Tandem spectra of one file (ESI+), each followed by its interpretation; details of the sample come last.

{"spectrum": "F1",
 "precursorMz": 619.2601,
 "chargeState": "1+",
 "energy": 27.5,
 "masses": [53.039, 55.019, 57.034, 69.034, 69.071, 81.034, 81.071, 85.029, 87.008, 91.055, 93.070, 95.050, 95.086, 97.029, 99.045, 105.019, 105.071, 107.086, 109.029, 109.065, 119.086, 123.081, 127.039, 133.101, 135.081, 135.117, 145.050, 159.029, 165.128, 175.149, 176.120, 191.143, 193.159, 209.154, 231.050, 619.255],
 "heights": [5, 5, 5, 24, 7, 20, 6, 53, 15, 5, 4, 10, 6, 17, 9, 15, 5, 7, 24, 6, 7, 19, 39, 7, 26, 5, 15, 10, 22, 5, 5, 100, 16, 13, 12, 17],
 "annotation": ["C4H5+", "C3H3O+", "C3H5O+", "C4H5O+", "C5H9+", "C5H5O+", "C6H9+", "C4H5O2+", "C3H3O3+", "C7H7+", "C7H9+", "C6H7O+", "C7H11+", "C5H5O2+", "C5H7O2+", "C3H5O4+", "C8H9+", "C8H11+", "C6H5O2+", "C7H9O+", "C9H11+", "C8H11O+", "C6H7O3+", "C10H13+", "C9H11O+", "C10H15+", "C6H9O4+", "C6H7O5+", "C11H17O+", "C13H19+", "", "C13H19O+", "C13H21O+", "C13H21O2+", "C9H11O7+", "C28H43O15+ (precursor)"]}
Call: Ion formula C28H43O15+; adduct and structure open. (p = 0.98).

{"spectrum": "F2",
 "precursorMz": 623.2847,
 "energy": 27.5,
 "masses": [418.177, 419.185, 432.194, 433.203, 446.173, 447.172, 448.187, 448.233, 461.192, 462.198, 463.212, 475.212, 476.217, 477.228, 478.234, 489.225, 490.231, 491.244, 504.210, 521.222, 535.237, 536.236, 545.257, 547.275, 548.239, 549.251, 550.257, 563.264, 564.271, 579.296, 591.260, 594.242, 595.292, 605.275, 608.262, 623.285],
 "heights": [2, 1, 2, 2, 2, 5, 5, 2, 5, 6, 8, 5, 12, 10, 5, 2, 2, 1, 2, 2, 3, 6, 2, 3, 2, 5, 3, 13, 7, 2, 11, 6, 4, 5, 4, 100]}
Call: No annotation.

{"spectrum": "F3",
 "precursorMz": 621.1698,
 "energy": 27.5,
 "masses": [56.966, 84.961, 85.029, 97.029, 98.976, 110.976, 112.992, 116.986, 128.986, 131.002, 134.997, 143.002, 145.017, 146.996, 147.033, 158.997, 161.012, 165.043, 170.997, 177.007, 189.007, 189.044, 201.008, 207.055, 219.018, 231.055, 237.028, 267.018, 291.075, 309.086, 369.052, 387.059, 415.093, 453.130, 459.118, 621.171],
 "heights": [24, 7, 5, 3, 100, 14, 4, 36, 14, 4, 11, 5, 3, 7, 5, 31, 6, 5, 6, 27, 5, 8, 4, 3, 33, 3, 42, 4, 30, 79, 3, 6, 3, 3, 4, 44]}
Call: No annotation.

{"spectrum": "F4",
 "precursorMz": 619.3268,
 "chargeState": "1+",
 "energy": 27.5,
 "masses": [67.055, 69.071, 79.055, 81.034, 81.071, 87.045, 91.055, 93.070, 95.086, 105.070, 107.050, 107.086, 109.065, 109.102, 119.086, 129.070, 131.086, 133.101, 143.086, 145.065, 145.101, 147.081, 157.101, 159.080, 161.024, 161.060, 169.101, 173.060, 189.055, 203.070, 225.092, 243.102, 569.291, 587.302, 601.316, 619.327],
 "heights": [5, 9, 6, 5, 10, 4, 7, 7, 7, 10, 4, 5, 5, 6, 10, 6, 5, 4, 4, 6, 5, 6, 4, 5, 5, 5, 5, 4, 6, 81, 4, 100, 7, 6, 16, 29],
 "annotation": ["C5H7+", "C5H9+", "C6H7+", "C5H5O+", "C6H9+", "C4H7O2+", "C7H7+", "C7H9+", "C7H11+", "C8H9+", "C7H7O+", "C8H11+", "C7H9O+", "C8H13+", "C9H11+", "C10H9+", "C10H11+", "C10H13+", "C11H11+", "C10H9O+", "C11H13+", "C10H11O+", "C12H13+", "C11H11O+", "C9H5O3+", "C10H9O2+", "C13H13+", "C11H9O2+", "C11H9O3+", "C12H11O3+", "C15H13O2+", "C15H15O3+", "C36H41O6+ (CH6O2 lost)", "C36H43O7+ (CH4O lost)", "C37H45O7+ (H2O lost)", "C37H47O8+ (precursor)"]}
Call: Formula only (level 4): C37H46O8, [M+H]+.

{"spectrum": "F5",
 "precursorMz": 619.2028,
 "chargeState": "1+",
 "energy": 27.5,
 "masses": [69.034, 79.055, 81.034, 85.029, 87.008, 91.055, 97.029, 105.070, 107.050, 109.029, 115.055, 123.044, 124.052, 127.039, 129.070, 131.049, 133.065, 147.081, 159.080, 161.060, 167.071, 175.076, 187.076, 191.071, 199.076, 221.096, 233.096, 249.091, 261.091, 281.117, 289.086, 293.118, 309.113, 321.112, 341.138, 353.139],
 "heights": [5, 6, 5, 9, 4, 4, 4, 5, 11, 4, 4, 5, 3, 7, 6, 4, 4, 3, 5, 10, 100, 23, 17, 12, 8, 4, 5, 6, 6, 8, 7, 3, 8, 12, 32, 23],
 "annotation": ["C4H5O+", "C6H7+", "C5H5O+", "C4H5O2+", "C3H3O3+", "", "", "C8H9+", "C7H7O+", "C6H5O2+", "", "C7H7O2+", "", "C6H7O3+", "C10H9+", "", "", "", "C11H11O+", "C10H9O2+", "C9H11O3+", "C11H11O2+", "C12H11O2+", "C11H11O3+", "C13H11O2+", "C16H13O+", "C17H13O+", "C17H13O2+", "C18H13O2+", "C18H17O3+", "C19H13O3+", "", "C19H17O4+", "C20H17O4+", "C20H21O5+", "C21H21O5+"]}
Call: Ion formula C30H35O14+; adduct and structure open. Likely class: 2-arylbenzofuran flavonoids. (p = 0.98).

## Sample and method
Study organism: Amorpha fruticosa
MS platform: Q Exactive
Dataset: Reference metabolome of Amorpha fruticosa, several tissues, redundant spectra removed
